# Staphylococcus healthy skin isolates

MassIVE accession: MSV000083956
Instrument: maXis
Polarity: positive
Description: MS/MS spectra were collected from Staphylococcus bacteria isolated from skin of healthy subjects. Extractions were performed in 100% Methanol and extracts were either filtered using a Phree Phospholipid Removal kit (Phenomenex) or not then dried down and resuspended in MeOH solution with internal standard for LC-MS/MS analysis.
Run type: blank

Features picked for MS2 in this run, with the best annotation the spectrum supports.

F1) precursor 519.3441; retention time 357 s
271.165 <999> C16H24NaO2+
272.166 <114>
289.178 <193>
290.178 <41>
312.198 <36>
Identity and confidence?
The ion is C32H48NaO4+. Confidence 0.97.

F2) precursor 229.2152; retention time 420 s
83.067 <10>
89.061 <53>
95.085 <13> C7H11+
97.085 <9>
97.098 <11>
101.065 <10>
103.038 <10>
103.074 <82> C5H11O2+
111.082 <9> C7H11O+
116.073 <10>
117.091 <19> C6H13O2+
121.103 <10>
131.100 <11>
145.120 <9> C8H17O2+
148.127 <9>
149.131 <15> C11H17+
177.152 <9>
187.163 <10>
191.177 <22>
195.174 <10> C13H23O+
211.206 <10> C14H27O+
229.215 <999> C14H29O2+ precursor
Annotation?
C14H29O2+; most likely C14H28O2 as [M+H]+. No structure assigned. Confidence 0.90.
Structure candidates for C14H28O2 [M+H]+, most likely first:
  0.33 Ethyl dodecanoate, CCCCCCCCCCCC(=O)OCC
  0.11 Methyl tridecanoate, CCCCCCCCCCCCC(=O)OC
  0.08 Dodecyl acetate, CCCCCCCCCCCCOC(C)=O
  0.48 not listed

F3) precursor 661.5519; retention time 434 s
95.086 <61> C7H11+
221.222 <36>
239.235 <454> C16H31O+
240.240 <99>
257.248 <55> C16H33O2+
313.272 <999> C19H37O3+
314.275 <175>
331.282 <975> C19H39O4+
332.284 <179>
333.289 <31>
What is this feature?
The ion is C38H77O8+. Likely class: Glycerolipids. Confidence 1.00.

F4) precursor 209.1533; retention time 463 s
95.072 <75>
95.087 <277> C7H11+
96.082 <56>
97.057 <95>
107.085 <281> C8H11+
111.040 <60>
111.080 <69> C7H11O+
113.084 <51>
119.078 <52>
124.092 <79>
127.057 <54>
127.079 <49>
136.126 <48>
149.098 <114> C10H13O+
163.147 <78> C12H19+
173.132 <531> C13H17+
174.142 <61>
180.176 <48>
181.156 <59>
191.139 <227>
192.153 <117>
209.154 <999> C13H21O2+ precursor
What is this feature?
The ion is C13H21O2+. Confidence 0.96.

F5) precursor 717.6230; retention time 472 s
97.104 <36>
267.270 <422> C18H35O+
268.262 <79>
269.276 <49>
285.282 <40>
303.290 <57> C18H39O3+
341.115 <31>
341.304 <999> C21H41O3+
342.228 <31>
342.308 <176>
343.319 <38>
359.313 <788> C21H43O4+
360.312 <240>
361.327 <46> C21H45O4+
Best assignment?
The ion is C42H85O8+. Confidence 1.00.

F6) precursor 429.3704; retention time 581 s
109.107 <21>
136.091 <23>
137.092 <26>
163.107 <76>
165.090 <372> C10H13O2+
166.090 <37>
177.094 <58>
179.117 <25>
191.106 <88> C12H15O2+
201.122 <42>
205.117 <40>
219.133 <52>
220.132 <22>
221.212 <27>
233.160 <28>
303.239 <21>
359.276 <32>
409.274 <22>
411.392 <21>
427.319 <28>
427.393 <41>
429.368 <999> C29H49O2+ precursor
Best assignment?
The ion is C29H49O2+. Confidence 0.97.
